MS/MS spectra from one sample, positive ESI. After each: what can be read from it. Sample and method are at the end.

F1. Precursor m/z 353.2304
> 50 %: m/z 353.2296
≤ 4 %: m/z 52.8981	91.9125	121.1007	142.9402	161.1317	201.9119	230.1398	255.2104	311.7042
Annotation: Not annotated. Elutes at 265 s.

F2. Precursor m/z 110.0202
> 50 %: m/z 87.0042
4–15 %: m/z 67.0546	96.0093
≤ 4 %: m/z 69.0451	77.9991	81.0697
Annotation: Not annotated. Elutes at 247 s.

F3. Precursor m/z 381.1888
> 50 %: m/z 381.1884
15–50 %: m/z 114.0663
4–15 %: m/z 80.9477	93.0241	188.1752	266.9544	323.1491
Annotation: Unknown. Elutes at 225 s.

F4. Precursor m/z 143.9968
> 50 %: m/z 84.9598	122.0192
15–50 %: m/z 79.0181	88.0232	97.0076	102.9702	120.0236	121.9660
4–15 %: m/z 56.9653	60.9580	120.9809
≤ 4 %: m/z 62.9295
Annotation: No confident match or formula. Elutes at 275 s.

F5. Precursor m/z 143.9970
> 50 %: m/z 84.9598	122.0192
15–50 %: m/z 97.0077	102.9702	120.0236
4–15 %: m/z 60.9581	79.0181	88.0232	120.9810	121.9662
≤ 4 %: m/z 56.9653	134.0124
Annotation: Not annotated. Elutes at 214 s.

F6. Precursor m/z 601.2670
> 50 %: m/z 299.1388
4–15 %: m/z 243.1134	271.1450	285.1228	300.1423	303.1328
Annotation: Ion formula C33H37N4O7+; adduct and structure open. Likely class: Tetrapyrroles and derivatives. Estimated probability 0.95. Elutes at 255 s.
Annotated peaks: m/z 299.1388 C17H19N2O3+; m/z 285.1228 C16H17N2O3+; m/z 271.1450 C16H19N2O2+; m/z 243.1134 C14H15N2O2+

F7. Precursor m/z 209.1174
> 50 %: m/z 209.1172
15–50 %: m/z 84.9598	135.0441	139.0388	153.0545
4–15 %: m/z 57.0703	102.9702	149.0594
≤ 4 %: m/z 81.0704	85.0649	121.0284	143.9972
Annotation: Ion formula C12H17O3+; adduct and structure open. Estimated probability 1.00. Elutes at 269 s.
Candidates for C12H16O3 [M+H]+, with the chance of each: 1-(2,4-dihydroxyphenyl)-3-methylpentan-1-one, CCC(C)CC(=O)c1ccc(O)cc1O, p=0.11; 1-(2,4-dihydroxyphenyl)-3,3-dimethylbutan-1-one, CC(C)(C)CC(=O)c1ccc(O)cc1O, p=0.03; not listed, p=0.86
Annotated peaks: m/z 209.1172 C12H17O3+ precursor; m/z 153.0545 C8H9O3+ loss of C4H8; m/z 149.0594 C9H9O2+ loss of C3H8O; m/z 139.0388 C7H7O3+ loss of C5H10; m/z 135.0441 C8H7O2+ loss of C4H10O; m/z 121.0284 C7H5O2+ loss of C5H12O; m/z 85.0649 C5H9O+; m/z 81.0704 C6H9+; m/z 57.0703 C4H9+

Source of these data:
Sample origin: Homo sapiens
MS platform: Q Exactive
Study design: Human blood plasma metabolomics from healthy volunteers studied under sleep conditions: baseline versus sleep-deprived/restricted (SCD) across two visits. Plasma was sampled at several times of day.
Material: blood plasma
Sampling clock time: 17:20
Extract: methanol-water (4:1)
Time: Visit2
Clinical group: sleep deprivation
Method: C18 positive mode Q Exactive
Title: ONR Primary - Human-Plasma
